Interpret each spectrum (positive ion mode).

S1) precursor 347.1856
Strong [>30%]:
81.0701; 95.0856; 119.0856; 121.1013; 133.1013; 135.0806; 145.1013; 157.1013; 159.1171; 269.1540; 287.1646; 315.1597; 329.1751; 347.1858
Composition C20H27O5+; not identified further. Eluted at 525 s.
Peak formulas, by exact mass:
347.1858: C20H27O5+ (precursor)
329.1751: C20H25O4+
315.1597: C19H23O4+
287.1646: C18H23O3+
269.1540: C18H21O2+
159.1171: C12H15+
157.1013: C12H13+
145.1013: C11H13+
135.0806: C9H11O+
133.1013: C10H13+
121.1013: C9H13+
119.0856: C9H11+
95.0856: C7H11+
81.0701: C6H9+

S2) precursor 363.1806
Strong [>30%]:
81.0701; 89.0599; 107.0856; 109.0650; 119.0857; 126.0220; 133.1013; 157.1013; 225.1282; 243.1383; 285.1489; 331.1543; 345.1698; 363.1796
Composition C20H27O6+; not identified further. Eluted at 527 s.
Peak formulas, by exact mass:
363.1796: C20H27O6+ (precursor)
345.1698: C20H25O5+
331.1543: C19H23O5+
285.1489: C18H21O3+
243.1383: C16H19O2+
225.1282: C16H17O+
157.1013: C12H13+
133.1013: C10H13+
119.0857: C9H11+
109.0650: C7H9O+
107.0856: C8H11+
89.0599: C4H9O2+
81.0701: C6H9+

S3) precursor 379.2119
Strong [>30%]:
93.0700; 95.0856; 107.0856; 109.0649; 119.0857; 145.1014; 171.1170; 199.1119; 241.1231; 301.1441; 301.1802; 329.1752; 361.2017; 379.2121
Ion C21H31O6+, likely [M+H]+ of C21H30O6; structure open. Eluted at 527 s.
Peak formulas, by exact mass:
379.2121: C21H31O6+ (precursor)
361.2017: C21H29O5+
329.1752: C20H25O4+
301.1802: C19H25O3+
301.1441: C18H21O4+
199.1119: C14H15O+
171.1170: C13H15+
145.1014: C11H13+
119.0857: C9H11+
109.0649: C7H9O+
107.0856: C8H11+
95.0856: C7H11+
93.0700: C7H9+

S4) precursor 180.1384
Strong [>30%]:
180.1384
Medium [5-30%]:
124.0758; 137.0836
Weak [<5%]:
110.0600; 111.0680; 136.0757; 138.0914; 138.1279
Composition C11H18NO+; not identified further. Eluted at 527 s.
Peak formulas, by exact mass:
180.1384: C11H18NO+ (precursor)
138.0914: C8H12NO+
137.0836: C8H11NO+•
124.0758: C7H10NO+
110.0600: C6H8NO+

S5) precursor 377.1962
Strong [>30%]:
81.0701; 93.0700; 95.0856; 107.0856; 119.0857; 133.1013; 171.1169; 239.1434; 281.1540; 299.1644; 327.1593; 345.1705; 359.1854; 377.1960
Composition C21H29O6+; not identified further. Class: Prenol lipids. Eluted at 530 s.
Peak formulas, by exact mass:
377.1960: C21H29O6+ (precursor)
359.1854: C21H27O5+
345.1705: C20H25O5+
327.1593: C20H23O4+
299.1644: C19H23O3+
281.1540: C19H21O2+
239.1434: C17H19O+
171.1169: C13H15+
133.1013: C10H13+
119.0857: C9H11+
107.0856: C8H11+
95.0856: C7H11+
93.0700: C7H9+
81.0701: C6H9+

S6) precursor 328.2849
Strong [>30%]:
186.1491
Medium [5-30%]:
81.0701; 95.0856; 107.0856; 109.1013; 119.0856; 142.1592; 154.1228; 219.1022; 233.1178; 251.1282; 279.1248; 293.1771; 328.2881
Composition C19H38NO3+; not identified further. Eluted at 531 s.
Peak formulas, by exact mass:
328.2881: C19H38NO3+ (precursor)
186.1491: C10H20NO2+
154.1228: C9H16NO+
142.1592: C9H20N+
119.0856: C9H11+
109.1013: C8H13+
107.0856: C8H11+
95.0856: C7H11+
81.0701: C6H9+

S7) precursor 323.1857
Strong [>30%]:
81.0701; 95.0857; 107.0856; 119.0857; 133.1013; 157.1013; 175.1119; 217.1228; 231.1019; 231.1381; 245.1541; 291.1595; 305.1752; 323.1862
Composition C18H27O5+; not identified further. Eluted at 534 s.
Peak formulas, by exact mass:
323.1862: C18H27O5+ (precursor)
305.1752: C18H25O4+
291.1595: C17H23O4+
245.1541: C16H21O2+
231.1381: C15H19O2+
217.1228: C14H17O2+
175.1119: C12H15O+
157.1013: C12H13+
133.1013: C10H13+
119.0857: C9H11+
107.0856: C8H11+
95.0857: C7H11+
81.0701: C6H9+

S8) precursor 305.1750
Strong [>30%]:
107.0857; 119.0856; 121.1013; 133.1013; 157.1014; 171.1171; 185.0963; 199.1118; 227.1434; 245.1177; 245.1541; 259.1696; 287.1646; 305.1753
Composition C18H25O4+; not identified further. May be an in-source fragment of S7. Eluted at 534 s.
Peak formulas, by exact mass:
305.1753: C18H25O4+ (precursor)
287.1646: C18H23O3+
259.1696: C17H23O2+
245.1541: C16H21O2+
245.1177: C15H17O3+
227.1434: C16H19O+
199.1118: C14H15O+
185.0963: C13H13O+
171.1171: C13H15+
157.1014: C12H13+
133.1013: C10H13+
121.1013: C9H13+
119.0856: C9H11+
107.0857: C8H11+

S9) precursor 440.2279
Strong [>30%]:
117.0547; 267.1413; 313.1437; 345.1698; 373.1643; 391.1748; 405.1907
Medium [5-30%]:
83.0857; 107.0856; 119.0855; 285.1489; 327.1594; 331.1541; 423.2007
Ion C22H34NO8+, likely [M+NH4]+ of C22H30O8; structure open. Eluted at 534 s.
Peak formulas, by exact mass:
423.2007: C22H31O8+
405.1907: C22H29O7+
391.1748: C21H27O7+
373.1643: C21H25O6+
345.1698: C20H25O5+
331.1541: C19H23O5+
327.1594: C20H23O4+
313.1437: C19H21O4+
119.0855: C9H11+
117.0547: C5H9O3+
107.0856: C8H11+
83.0857: C6H11+

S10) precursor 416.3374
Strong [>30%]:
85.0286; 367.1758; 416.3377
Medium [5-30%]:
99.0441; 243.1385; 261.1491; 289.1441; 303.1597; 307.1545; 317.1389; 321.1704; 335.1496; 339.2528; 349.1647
Level 3: CAR 16:0;O | C23H45NO5 | [M+H]+. Eluted at 535 s.
Peak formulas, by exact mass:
416.3377: C23H46NO5+ (precursor)
339.2528: C20H35O4+
99.0441: C5H7O2+
85.0286: C4H5O2+

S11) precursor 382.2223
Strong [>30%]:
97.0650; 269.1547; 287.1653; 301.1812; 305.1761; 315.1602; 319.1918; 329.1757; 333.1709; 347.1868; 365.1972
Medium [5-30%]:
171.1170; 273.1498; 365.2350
Ion C20H32NO6+, likely [M+NH4]+ of C20H28O6; structure open. Eluted at 536 s.
Peak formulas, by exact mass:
365.1972: C20H29O6+
347.1868: C20H27O5+
333.1709: C19H25O5+
329.1757: C20H25O4+
315.1602: C19H23O4+
305.1761: C18H25O4+
301.1812: C19H25O3+
287.1653: C18H23O3+
273.1498: C17H21O3+
269.1547: C18H21O2+
171.1170: C13H15+
97.0650: C6H9O+

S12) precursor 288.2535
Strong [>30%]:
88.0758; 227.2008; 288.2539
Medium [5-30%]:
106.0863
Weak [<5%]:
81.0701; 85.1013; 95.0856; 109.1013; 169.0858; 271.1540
Putatively Lauryl diethanolamide (C16H33NO3, [M+H]+): CCCCCCCCCCCC(=O)N(CCO)CCO Chain, branch and double-bond positions are not determined. Eluted at 537 s.
Peak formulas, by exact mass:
288.2539: C16H34NO3+ (precursor)
227.2008: C14H27O2+
109.1013: C8H13+
106.0863: C4H12NO2+
95.0856: C7H11+
88.0758: C4H10NO+
85.1013: C6H13+
81.0701: C6H9+

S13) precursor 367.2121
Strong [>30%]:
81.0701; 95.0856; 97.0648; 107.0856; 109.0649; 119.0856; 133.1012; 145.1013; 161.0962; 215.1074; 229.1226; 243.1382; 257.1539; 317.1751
Composition C20H31O6+; not identified further. Eluted at 537 s.
Peak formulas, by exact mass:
317.1751: C19H25O4+
257.1539: C17H21O2+
161.0962: C11H13O+
145.1013: C11H13+
133.1012: C10H13+
119.0856: C9H11+
109.0649: C7H9O+
107.0856: C8H11+
97.0648: C6H9O+
95.0856: C7H11+
81.0701: C6H9+

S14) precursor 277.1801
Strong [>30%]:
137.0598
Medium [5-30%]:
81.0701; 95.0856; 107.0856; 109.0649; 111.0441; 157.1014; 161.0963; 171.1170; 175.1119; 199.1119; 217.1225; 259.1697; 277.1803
Composition C17H25O3+; not identified further. Eluted at 539 s.
Peak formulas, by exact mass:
277.1803: C17H25O3+ (precursor)
259.1697: C17H23O2+
217.1225: C14H17O2+
199.1119: C14H15O+
175.1119: C12H15O+
171.1170: C13H15+
161.0963: C11H13O+
157.1014: C12H13+
137.0598: C8H9O2+
111.0441: C6H7O2+
109.0649: C7H9O+
107.0856: C8H11+
95.0856: C7H11+
81.0701: C6H9+

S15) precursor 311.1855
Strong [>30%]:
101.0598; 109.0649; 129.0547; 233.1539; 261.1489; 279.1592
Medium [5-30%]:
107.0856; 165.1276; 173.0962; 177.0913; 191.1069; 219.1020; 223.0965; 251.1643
Composition C17H27O5+; not identified further. Eluted at 540 s.
Peak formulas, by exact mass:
279.1592: C16H23O4+
261.1489: C16H21O3+
251.1643: C15H23O3+
233.1539: C15H21O2+
223.0965: C12H15O4+
191.1069: C12H15O2+
177.0913: C11H13O2+
165.1276: C11H17O+
129.0547: C6H9O3+
109.0649: C7H9O+
107.0856: C8H11+
101.0598: C5H9O2+

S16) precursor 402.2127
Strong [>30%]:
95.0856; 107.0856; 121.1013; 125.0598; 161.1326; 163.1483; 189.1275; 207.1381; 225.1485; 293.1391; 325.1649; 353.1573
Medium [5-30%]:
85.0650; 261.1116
Ion C19H32NO8+, likely [M+NH4]+ of C19H28O8; structure open. Eluted at 541 s.
Peak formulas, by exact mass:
325.1649: C17H25O6+
293.1391: C16H21O5+
225.1485: C13H21O3+
207.1381: C13H19O2+
189.1275: C13H17O+
163.1483: C12H19+
161.1326: C12H17+
125.0598: C7H9O2+
121.1013: C9H13+
107.0856: C8H11+
95.0856: C7H11+
85.0650: C5H9O+

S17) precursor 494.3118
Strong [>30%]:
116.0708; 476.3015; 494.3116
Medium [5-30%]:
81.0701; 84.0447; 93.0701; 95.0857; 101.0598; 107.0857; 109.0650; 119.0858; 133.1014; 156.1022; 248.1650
Composition C27H44NO7+; not identified further. Eluted at 541 s.
Peak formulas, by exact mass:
494.3116: C27H44NO7+ (precursor)
476.3015: C27H42NO6+
248.1650: C15H22NO2+
156.1022: C8H14NO2+
133.1014: C10H13+
119.0858: C9H11+
116.0708: C5H10NO2+
109.0650: C7H9O+
107.0857: C8H11+
101.0598: C5H9O2+
95.0857: C7H11+
93.0701: C7H9+
84.0447: C4H6NO+
81.0701: C6H9+

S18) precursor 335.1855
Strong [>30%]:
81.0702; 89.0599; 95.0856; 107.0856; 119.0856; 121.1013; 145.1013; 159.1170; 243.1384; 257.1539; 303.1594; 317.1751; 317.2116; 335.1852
Composition C19H27O5+; not identified further. Eluted at 541 s.
Peak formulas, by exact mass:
335.1852: C19H27O5+ (precursor)
317.1751: C19H25O4+
303.1594: C18H23O4+
257.1539: C17H21O2+
243.1384: C16H19O2+
159.1170: C12H15+
145.1013: C11H13+
121.1013: C9H13+
119.0856: C9H11+
107.0856: C8H11+
95.0856: C7H11+
81.0702: C6H9+

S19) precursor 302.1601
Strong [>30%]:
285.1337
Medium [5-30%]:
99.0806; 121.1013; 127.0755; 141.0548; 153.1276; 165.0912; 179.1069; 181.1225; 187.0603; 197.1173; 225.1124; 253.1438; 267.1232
Ion C14H24NO6+, likely [M+NH4]+ of C14H20O6; structure open. Eluted at 543 s.
Peak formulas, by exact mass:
285.1337: C14H21O6+
267.1232: C14H19O5+
225.1124: C12H17O4+
197.1173: C11H17O3+
187.0603: C8H11O5+
181.1225: C11H17O2+
179.1069: C11H15O2+
165.0912: C10H13O2+
153.1276: C10H17O+
141.0548: C7H9O3+
127.0755: C7H11O2+
121.1013: C9H13+
99.0806: C6H11O+

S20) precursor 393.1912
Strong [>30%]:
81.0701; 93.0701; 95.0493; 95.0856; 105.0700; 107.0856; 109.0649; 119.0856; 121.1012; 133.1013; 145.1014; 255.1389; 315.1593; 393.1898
Composition C21H29O7+; not identified further. Eluted at 543 s.
Peak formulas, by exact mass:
393.1898: C21H29O7+ (precursor)
315.1593: C19H23O4+
255.1389: C17H19O2+
145.1014: C11H13+
133.1013: C10H13+
121.1012: C9H13+
119.0856: C9H11+
109.0649: C7H9O+
107.0856: C8H11+
105.0700: C8H9+
95.0856: C7H11+
95.0493: C6H7O+
93.0701: C7H9+
81.0701: C6H9+

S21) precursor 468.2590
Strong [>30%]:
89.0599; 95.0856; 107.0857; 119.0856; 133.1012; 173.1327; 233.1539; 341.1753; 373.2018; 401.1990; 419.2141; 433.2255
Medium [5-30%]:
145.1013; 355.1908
Ion C24H38NO8+, likely [M+NH4]+ of C24H34O8; structure open. Eluted at 545 s.
Peak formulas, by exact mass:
373.2018: C22H29O5+
355.1908: C22H27O4+
341.1753: C21H25O4+
233.1539: C15H21O2+
173.1327: C13H17+
145.1013: C11H13+
133.1012: C10H13+
119.0856: C9H11+
107.0857: C8H11+
95.0856: C7H11+
89.0599: C4H9O2+

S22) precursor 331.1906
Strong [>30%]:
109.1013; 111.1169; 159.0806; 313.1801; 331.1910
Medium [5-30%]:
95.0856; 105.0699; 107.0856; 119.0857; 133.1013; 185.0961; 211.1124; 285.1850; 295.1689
Composition C20H27O4+; not identified further. Eluted at 545 s.
Peak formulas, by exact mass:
331.1910: C20H27O4+ (precursor)
313.1801: C20H25O3+
295.1689: C20H23O2+
285.1850: C19H25O2+
211.1124: C15H15O+
185.0961: C13H13O+
159.0806: C11H11O+
133.1013: C10H13+
119.0857: C9H11+
111.1169: C8H15+
109.1013: C8H13+
107.0856: C8H11+
105.0699: C8H9+
95.0856: C7H11+

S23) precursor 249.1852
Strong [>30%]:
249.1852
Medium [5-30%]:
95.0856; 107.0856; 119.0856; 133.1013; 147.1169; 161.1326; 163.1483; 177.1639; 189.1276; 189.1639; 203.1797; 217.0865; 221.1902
Composition C16H25O2+; not identified further. Eluted at 545 s.
Peak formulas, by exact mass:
249.1852: C16H25O2+ (precursor)
221.1902: C15H25O+
203.1797: C15H23+
189.1639: C14H21+
189.1276: C13H17O+
177.1639: C13H21+
163.1483: C12H19+
161.1326: C12H17+
147.1169: C11H15+
133.1013: C10H13+
119.0856: C9H11+
107.0856: C8H11+
95.0856: C7H11+

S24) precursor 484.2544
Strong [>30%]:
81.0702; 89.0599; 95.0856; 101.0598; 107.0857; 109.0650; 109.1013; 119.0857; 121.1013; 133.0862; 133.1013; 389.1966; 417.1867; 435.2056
Ion C24H38NO9+, likely [M+NH4]+ of C24H34O9; structure open. Eluted at 547 s.
Peak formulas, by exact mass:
389.1966: C22H29O6+
133.1013: C10H13+
133.0862: C6H13O3+
121.1013: C9H13+
119.0857: C9H11+
109.1013: C8H13+
109.0650: C7H9O+
107.0857: C8H11+
101.0598: C5H9O2+
95.0856: C7H11+
89.0599: C4H9O2+
81.0702: C6H9+

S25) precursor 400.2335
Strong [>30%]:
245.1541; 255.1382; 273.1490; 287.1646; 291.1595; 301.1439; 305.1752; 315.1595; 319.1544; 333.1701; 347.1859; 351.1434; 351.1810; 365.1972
Ion C20H34NO7+, likely [M+NH4]+ of C20H30O7; structure open. Eluted at 548 s.
Peak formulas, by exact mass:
365.1972: C20H29O6+
351.1810: C19H27O6+
347.1859: C20H27O5+
333.1701: C19H25O5+
319.1544: C18H23O5+
315.1595: C19H23O4+
305.1752: C18H25O4+
301.1439: C18H21O4+
291.1595: C17H23O4+
287.1646: C18H23O3+
273.1490: C17H21O3+
255.1382: C17H19O2+

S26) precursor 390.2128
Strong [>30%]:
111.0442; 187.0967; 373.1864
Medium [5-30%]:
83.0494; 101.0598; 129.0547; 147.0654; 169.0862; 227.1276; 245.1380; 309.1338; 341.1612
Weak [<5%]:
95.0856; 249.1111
Composition C18H32NO8+; not identified further. Eluted at 548 s.
Peak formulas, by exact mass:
373.1864: C18H29O8+
309.1338: C16H21O6+
245.1380: C12H21O5+
227.1276: C12H19O4+
187.0967: C9H15O4+
169.0862: C9H13O3+
147.0654: C6H11O4+
129.0547: C6H9O3+
111.0442: C6H7O2+
101.0598: C5H9O2+
95.0856: C7H11+
83.0494: C5H7O+

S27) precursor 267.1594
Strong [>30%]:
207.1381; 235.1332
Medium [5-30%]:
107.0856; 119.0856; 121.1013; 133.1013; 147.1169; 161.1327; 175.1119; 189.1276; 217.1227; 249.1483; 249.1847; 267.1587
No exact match. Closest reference: Methyl jasmonate, CCC=CCC1C(=O)CCC1CC(=O)OC ([M+H]+ 225.1485), shifted by +42.0106 (+C2H2O). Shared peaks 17, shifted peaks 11. Likely C15H22O4, observed as [M+H]+. The scaffold is a hypothesis. Eluted at 549 s.
Peak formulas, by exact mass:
267.1587: C15H23O4+ (precursor)
249.1483: C15H21O3+
235.1332: C14H19O3+
217.1227: C14H17O2+
207.1381: C13H19O2+
189.1276: C13H17O+
175.1119: C12H15O+
161.1327: C12H17+
147.1169: C11H15+
133.1013: C10H13+
121.1013: C9H13+
119.0856: C9H11+
107.0856: C8H11+

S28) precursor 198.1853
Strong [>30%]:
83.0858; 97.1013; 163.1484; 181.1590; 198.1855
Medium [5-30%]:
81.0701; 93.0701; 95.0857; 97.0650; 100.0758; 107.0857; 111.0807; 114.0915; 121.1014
Level 3: related to the [M+H-H2O]+ ion of 3-hydroxylauric acid, CCCCCCCCCC(O)CC(=O)O, with +HN -O (-0.9840 Da). (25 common, 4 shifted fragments) That gives C12H24NO+. Likely change: O replaced by NH (such as acid to amide). Eluted at 550 s.
Peak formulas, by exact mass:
198.1855: C12H24NO+ (precursor)
181.1590: C12H21O+
163.1484: C12H19+
121.1014: C9H13+
114.0915: C6H12NO+
111.0807: C7H11O+
107.0857: C8H11+
100.0758: C5H10NO+
97.1013: C7H13+
97.0650: C6H9O+
95.0857: C7H11+
93.0701: C7H9+
83.0858: C6H11+
81.0701: C6H9+

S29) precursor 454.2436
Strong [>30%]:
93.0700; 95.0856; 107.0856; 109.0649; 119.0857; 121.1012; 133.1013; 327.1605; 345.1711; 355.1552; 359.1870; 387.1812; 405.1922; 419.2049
Ion C23H36NO8+, likely [M+NH4]+ of C23H32O8; structure open. Eluted at 550 s.
Peak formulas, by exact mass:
405.1922: C22H29O7+
387.1812: C22H27O6+
355.1552: C21H23O5+
345.1711: C20H25O5+
133.1013: C10H13+
121.1012: C9H13+
119.0857: C9H11+
109.0649: C7H9O+
107.0856: C8H11+
95.0856: C7H11+
93.0700: C7H9+

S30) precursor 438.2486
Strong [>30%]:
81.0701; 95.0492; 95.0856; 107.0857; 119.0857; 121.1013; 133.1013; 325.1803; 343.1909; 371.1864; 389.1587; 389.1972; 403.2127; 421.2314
Ion C23H36NO7+, likely [M+NH4]+ of C23H32O7; structure open. Eluted at 551 s.
Peak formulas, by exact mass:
403.2127: C23H31O6+
389.1972: C22H29O6+
371.1864: C22H27O5+
343.1909: C21H27O4+
325.1803: C21H25O3+
133.1013: C10H13+
121.1013: C9H13+
119.0857: C9H11+
107.0857: C8H11+
95.0856: C7H11+
95.0492: C6H7O+
81.0701: C6H9+

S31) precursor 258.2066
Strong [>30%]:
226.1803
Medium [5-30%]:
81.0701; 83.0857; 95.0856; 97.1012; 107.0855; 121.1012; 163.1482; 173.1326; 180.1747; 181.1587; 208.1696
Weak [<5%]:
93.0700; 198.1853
Composition C14H28NO3+; not identified further. Eluted at 551 s.
Peak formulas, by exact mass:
226.1803: C13H24NO2+
208.1696: C13H22NO+
198.1853: C12H24NO+
181.1587: C12H21O+
180.1747: C12H22N+
173.1326: C13H17+
163.1482: C12H19+
121.1012: C9H13+
107.0855: C8H11+
97.1012: C7H13+
95.0856: C7H11+
93.0700: C7H9+
83.0857: C6H11+
81.0701: C6H9+

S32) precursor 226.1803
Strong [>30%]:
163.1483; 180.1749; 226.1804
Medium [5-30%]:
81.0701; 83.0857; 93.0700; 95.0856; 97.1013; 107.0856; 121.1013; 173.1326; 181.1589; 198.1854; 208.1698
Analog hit: Brassylic acid | O=C(O)CCCCCCCCCCCC(=O)O | [M+H-H2O]+ | delta -0.9840 | +HN -O. (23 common, 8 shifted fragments) That gives C13H24NO2+. Probably O replaced by NH (such as acid to amide); the site is not known. The link is tentative. Possibly an in-source product of S31. Eluted at 551 s.
Peak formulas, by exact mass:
226.1804: C13H24NO2+ (precursor)
208.1698: C13H22NO+
181.1589: C12H21O+
180.1749: C12H22N+
173.1326: C13H17+
163.1483: C12H19+
121.1013: C9H13+
107.0856: C8H11+
97.1013: C7H13+
95.0856: C7H11+
93.0700: C7H9+
83.0857: C6H11+
81.0701: C6H9+

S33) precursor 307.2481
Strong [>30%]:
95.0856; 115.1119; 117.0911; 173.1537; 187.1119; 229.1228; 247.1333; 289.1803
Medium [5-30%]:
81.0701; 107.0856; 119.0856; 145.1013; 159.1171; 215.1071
Ion C16H35O5+, likely [M+H]+ of C16H34O5; structure open. Eluted at 552 s.
Chance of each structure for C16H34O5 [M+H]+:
CCCCOCC(C)OCC(C)OCC(C)OCC(C)O (9%)
2-[2-[2-(2-butoxypropoxy)propoxy]propoxy]propan-1-ol, CCCCOC(C)COC(C)COC(C)COC(C)CO (4%)
other (87%)
Peak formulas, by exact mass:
173.1537: C10H21O2+
159.1171: C12H15+
145.1013: C11H13+
119.0856: C9H11+
117.0911: C6H13O2+
115.1119: C7H15O+
107.0856: C8H11+
95.0856: C7H11+
81.0701: C6H9+

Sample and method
Source given for the study: environmental samples
Mass spectrometer: Q Exactive
Study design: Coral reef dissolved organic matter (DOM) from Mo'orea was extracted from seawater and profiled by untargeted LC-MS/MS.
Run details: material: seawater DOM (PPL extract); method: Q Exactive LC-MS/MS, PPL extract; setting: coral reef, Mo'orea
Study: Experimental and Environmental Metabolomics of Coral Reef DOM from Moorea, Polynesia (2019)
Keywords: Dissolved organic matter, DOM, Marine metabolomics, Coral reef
